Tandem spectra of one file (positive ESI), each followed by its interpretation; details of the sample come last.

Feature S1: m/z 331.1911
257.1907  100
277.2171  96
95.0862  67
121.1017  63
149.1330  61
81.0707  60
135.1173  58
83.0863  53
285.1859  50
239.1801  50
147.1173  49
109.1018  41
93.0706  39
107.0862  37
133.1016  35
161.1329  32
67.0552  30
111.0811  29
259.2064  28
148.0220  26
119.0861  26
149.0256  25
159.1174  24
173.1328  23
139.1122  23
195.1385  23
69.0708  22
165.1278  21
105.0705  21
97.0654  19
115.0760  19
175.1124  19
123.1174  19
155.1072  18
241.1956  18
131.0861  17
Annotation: Ion formula C20H27O4+; adduct and structure open. Retention 838 s.

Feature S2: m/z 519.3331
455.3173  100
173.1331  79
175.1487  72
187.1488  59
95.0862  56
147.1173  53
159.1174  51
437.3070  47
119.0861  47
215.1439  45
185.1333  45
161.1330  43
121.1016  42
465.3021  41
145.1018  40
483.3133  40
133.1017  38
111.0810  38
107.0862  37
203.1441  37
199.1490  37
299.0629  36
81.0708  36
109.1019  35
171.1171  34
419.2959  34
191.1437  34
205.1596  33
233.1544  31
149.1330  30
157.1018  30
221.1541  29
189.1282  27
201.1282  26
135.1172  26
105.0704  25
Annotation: Level 3: related to the [M+H]+ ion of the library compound, CC1CCC2(C(=O)O)CCC3(C)C(=CCC4C5(C)C(O)C(O)C(O)C(C)(C)C5CCC43C)C2C1(C)O, with +O -H2 (+13.9793 Da). 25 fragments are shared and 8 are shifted. Likely C30H46O7, observed as [M+H]+. The link is tentative. Retention 834 s.

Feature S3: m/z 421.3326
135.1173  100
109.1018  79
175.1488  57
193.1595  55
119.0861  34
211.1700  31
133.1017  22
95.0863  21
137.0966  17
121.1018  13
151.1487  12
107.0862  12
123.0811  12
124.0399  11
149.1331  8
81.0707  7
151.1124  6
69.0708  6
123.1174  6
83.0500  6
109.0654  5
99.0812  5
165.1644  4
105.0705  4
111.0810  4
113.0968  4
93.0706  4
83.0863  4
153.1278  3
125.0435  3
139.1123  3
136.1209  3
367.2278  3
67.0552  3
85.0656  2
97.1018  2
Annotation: Ion formula C26H45O4+; adduct and structure open. Retention 811 s.

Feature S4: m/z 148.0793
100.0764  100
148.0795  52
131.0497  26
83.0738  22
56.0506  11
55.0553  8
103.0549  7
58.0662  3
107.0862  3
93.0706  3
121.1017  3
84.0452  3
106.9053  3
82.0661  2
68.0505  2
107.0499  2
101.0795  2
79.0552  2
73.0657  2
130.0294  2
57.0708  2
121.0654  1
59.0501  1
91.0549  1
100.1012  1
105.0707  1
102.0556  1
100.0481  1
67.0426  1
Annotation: Likely formula C6H13NOS ([M+H]+, ion C6H14NOS+). Retention 829 s.

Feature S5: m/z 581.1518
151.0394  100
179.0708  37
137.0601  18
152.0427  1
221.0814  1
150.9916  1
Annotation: Precursor ion composition C26H29O15+; no structure assigned. Retention 816 s.

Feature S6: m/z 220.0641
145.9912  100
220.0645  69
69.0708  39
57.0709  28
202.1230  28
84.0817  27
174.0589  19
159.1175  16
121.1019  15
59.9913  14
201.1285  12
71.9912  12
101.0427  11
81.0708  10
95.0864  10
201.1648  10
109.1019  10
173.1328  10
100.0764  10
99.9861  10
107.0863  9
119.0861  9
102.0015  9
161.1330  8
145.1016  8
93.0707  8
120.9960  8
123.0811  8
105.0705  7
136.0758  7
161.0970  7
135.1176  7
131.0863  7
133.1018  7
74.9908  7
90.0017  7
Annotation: Likely formula C8H13NO4S ([M+H]+, ion C8H14NO4S+). Retention 821 s.

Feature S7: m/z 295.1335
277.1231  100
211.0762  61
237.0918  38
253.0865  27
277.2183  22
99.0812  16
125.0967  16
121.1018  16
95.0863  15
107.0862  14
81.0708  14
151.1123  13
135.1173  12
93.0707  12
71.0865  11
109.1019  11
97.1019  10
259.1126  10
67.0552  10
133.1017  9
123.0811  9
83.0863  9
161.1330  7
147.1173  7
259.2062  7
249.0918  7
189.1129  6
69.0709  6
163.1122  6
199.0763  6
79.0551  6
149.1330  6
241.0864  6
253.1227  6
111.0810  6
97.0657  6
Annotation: Tentative composition C19H19O3+. Retention 822 s.

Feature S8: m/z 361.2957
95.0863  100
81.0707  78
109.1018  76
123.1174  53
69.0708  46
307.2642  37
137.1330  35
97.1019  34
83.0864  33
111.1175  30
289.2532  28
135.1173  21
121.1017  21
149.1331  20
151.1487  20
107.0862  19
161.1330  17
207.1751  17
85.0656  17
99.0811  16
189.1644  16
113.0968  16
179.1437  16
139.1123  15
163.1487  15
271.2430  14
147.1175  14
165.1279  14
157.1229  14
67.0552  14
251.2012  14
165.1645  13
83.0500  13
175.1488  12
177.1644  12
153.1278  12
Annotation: Likely formula C20H40O5 ([M+H]+, ion C20H41O5+). Retention 823 s.
Chance of each structure for C20H40O5 [M+H]+: 12,19,20-trihydroxyicosanoic acid, O=C(O)CCCCCCCCCCC(O)CCCCCCC(O)CO, p=0.06; O=C(O)CCCCCCCCCC(O)C(O)CCCCCCCCO (in silico), p=0.05; not listed, p=0.89

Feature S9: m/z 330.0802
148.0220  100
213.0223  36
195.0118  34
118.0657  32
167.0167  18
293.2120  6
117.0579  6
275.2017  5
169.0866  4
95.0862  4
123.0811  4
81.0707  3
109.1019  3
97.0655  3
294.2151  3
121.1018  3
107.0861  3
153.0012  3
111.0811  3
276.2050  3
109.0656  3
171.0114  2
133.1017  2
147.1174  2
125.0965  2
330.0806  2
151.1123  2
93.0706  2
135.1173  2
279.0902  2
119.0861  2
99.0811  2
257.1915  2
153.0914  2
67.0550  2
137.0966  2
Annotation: Likely formula C17H15NO4S ([M+H]+, ion C17H16NO4S+). Retention 838 s.

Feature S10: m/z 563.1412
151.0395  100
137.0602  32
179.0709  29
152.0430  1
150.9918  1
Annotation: Tentative composition C26H27O14+. Retention 789 s.

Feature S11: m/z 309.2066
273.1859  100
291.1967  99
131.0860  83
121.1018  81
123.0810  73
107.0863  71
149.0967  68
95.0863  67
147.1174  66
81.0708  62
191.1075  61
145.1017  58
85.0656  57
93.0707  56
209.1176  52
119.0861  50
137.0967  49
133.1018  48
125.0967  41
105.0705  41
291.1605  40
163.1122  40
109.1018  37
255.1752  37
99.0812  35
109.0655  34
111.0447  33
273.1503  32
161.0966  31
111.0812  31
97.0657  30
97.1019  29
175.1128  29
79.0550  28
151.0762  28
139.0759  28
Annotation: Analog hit: Dihydroartemisinin | CC1CCC2C(C)C(O)OC3OC4(C)CCC1C32OO4 | [M+H-H2O]+ | delta +42.0470 | +C3H6. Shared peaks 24, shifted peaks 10. That gives C18H29O4+. The scaffold is a hypothesis. Retention 806 s.

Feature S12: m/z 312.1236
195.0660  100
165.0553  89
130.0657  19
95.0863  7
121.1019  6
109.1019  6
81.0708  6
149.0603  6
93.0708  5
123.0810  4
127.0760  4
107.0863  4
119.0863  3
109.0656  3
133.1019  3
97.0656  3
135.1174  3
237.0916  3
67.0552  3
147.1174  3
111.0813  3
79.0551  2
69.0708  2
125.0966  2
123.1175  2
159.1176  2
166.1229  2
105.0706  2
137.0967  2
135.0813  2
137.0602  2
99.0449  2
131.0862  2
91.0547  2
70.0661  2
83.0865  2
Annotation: Ion formula C18H18NO4+; adduct and structure open. Retention 803 s.

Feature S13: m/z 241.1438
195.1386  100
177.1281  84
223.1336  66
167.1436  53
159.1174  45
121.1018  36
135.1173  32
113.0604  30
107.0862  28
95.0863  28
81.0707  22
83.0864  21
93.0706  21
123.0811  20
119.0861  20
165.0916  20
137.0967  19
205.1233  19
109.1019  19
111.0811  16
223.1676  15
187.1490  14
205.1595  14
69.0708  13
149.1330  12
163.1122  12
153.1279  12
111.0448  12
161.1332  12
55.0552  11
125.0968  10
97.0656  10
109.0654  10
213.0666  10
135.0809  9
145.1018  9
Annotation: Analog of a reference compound (CC(C(=O)O)=C1CCC2(C)CCC(O)C(C)C2C1=O); mass difference -26.0157, -C2H2. (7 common, 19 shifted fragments) Formula C13H20O4, [M+H]+. The scaffold is a hypothesis. Retention 819 s.

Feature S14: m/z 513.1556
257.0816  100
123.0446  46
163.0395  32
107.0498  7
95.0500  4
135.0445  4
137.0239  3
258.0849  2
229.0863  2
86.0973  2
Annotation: Ion formula C30H25O8+; adduct and structure open. Retention 791 s.

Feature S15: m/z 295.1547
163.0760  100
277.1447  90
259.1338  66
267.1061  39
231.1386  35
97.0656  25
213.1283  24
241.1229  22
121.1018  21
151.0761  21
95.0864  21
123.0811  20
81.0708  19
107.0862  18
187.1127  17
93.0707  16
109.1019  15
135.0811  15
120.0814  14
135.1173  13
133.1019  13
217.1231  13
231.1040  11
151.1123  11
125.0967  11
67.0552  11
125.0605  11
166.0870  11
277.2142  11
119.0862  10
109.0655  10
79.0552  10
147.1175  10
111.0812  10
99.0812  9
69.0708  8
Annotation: Formula only (level 4): C16H22O5, [M+H]+. Retention 798 s.

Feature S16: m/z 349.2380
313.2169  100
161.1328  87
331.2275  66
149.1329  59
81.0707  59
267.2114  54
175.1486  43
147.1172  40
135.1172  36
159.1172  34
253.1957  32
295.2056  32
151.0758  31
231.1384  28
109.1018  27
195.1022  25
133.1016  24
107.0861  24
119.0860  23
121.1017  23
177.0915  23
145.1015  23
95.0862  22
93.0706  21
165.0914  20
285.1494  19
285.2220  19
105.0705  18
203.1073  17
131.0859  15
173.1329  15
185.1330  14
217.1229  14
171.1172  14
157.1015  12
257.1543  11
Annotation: Level 3: related to the [M+H-H2O]+ ion of aphidicolin, CC1(CO)C(O)CCC2(C)C1CCC1CC3CC12CCC3(O)CO, with +CO (+27.9949 Da). (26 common, 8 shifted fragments) Ion formula C21H33O4+. The scaffold is a hypothesis. Retention 822 s.

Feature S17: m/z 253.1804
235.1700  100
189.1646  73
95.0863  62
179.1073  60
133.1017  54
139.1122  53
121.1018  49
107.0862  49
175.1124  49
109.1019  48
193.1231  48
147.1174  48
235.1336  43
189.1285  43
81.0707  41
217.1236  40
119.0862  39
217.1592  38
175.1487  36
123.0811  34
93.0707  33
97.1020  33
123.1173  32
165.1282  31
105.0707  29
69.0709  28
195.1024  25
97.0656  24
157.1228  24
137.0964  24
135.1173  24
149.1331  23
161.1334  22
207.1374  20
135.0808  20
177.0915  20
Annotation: Level 3: related to the [M+H-H2O]+ ion of 5-hydroxyculmorin, CC1(C)C(O)CCC2(C)C3C(O)CC2(C)C(O)C31, with +O (+15.9949 Da). (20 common, 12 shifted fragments) That gives C15H25O3+. The scaffold is a hypothesis. Retention 793 s.

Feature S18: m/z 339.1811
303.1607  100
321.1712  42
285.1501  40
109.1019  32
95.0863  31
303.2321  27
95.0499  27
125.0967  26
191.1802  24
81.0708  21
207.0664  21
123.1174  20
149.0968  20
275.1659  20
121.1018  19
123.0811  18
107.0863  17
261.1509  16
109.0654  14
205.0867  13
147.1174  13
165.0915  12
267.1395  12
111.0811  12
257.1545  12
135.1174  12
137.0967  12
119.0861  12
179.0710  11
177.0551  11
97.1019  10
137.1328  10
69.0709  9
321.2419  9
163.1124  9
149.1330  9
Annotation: Ion formula C18H27O6+; adduct and structure open. Retention 808 s.

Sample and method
Sample origin: Mus musculus
MS platform: Q-Exactive
Preparation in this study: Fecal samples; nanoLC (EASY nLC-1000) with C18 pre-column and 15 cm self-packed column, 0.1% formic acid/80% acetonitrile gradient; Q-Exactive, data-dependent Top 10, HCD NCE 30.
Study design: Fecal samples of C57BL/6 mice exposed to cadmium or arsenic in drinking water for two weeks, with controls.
Method: nanoLC Q-Exactive positive DDA
Strain: C57BL/6
Medium: drinking water
Material: feces
Time: 2 weeks exposure
Study: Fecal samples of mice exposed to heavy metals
